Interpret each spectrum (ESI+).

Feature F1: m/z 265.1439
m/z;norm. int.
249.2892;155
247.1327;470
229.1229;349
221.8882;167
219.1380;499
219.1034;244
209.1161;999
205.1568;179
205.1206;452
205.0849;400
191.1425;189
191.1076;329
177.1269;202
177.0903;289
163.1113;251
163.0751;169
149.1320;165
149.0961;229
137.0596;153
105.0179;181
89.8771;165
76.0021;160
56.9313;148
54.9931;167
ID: The ion is C15H21O4+. Observed at 15.1 min.

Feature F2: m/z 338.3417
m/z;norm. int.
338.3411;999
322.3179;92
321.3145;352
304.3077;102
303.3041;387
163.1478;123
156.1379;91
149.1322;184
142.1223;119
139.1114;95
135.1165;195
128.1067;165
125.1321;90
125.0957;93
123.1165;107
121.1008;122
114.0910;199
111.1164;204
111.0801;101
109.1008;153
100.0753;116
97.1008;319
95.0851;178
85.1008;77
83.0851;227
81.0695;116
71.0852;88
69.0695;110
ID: C22H43NO, seen as [M+H]+: FA 22:1 amide. Observed at 11.5 min.

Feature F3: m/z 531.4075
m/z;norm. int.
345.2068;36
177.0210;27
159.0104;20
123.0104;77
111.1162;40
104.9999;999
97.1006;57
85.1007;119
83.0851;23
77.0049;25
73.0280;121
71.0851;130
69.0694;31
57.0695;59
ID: C30H58O5S, [M+H]+: C(CSCCC(=O)OCCCCCCC(O)CCCCC)C(=O)OCCCCCCCCCCCC or an isomer (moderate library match). The spectrum does not place double bonds or branches. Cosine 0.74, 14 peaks. Observed at 12.3 min.

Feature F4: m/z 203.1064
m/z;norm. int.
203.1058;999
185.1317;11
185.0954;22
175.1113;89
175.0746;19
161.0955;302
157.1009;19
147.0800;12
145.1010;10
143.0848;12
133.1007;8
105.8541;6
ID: The ion is C13H15O2+. Observed at 14.5 min.

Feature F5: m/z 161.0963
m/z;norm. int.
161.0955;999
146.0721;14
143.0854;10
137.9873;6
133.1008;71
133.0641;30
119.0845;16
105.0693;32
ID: The ion is C11H13O+. Observed at 15.1 min.

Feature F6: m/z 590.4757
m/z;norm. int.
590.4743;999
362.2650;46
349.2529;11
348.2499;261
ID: Ion C34H65NNaO5+, likely [M+Na]+ of C34H65NO5; structure open. Observed at 13.8 min.
Chance of each structure for C34H65NO5 [M+Na]+: 30% CC(C)CCCCCCCCCCCC(=O)OC(CCCCCCCCCCCC(C)C)CC(=O)NCC(=O)O | 19% NAGly 15:0/17:0, CCCCCCCCCCCCCCC(=O)OC(CCCCCCCC)CCCCCCCC(=O)NCC(=O)O | 6% CCCCCCCCCCCCCCC(CC(=O)NCC(=O)O)OC(=O)CCCCCCCCCCCC(C)C | 45% something else

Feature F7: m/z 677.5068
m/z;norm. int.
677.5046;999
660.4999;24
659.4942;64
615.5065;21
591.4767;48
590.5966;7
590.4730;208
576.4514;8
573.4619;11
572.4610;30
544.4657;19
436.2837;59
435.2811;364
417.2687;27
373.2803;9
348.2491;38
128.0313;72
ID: Ion C37H70N2NaO7+, likely [M+Na]+ of C37H70N2O7; structure open. Observed at 12.8 min.
Chance of each structure for C37H70N2O7 [M+Na]+: 48% CC(C)CCCCCCCCCCCC(=O)OC(CCCCCCCCCCCC(C)C)CC(=O)NCC(=O)NC(CO)C(=O)O | 7% NAGlySer 15:0/17:0, CCCCCCCCCCCCCCC(=O)OC(CCCCCCCC)CCCCCCCC(=O)NCC(=O)NC(CO)C(=O)O | 5% CCCC(C)CCCCCCCCCC(CC(=O)NCC(=O)NC(CO)C(=O)O)OC(=O)CCCCCCCCCCCC(C)C | 40% something else

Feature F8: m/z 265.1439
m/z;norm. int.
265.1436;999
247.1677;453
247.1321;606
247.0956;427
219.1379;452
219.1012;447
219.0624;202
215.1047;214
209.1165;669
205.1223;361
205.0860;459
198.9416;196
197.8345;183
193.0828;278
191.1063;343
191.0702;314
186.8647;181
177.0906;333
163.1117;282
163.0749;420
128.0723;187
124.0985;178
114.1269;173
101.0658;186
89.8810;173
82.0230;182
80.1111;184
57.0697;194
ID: The ion is C15H21O4+. Observed at 15.9 min.

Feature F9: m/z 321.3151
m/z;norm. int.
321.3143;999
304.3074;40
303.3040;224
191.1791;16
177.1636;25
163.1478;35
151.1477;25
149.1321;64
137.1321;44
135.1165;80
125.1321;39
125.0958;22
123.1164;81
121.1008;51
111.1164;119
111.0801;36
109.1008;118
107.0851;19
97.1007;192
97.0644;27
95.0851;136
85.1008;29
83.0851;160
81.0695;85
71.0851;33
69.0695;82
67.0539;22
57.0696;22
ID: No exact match. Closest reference: FA 18:1 ([M+H-H2O]+ 265.2526), shifted by +56.0626 (+C4H8). Ion formula C22H41O+. Suggests C4H8 more (longer chain). Observed at 11.5 min.

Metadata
Source given for the study: environmental samples
Mass spectrometer: LTQ Orbitrap Elite
Material: seawater or river water
Method: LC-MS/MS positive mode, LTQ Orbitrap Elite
Latitude and longitude as deposited: 32.54 N, 117.13 W
Setting: surf zone
Site: Border Field
Extract: PPL solid-phase extraction
Title: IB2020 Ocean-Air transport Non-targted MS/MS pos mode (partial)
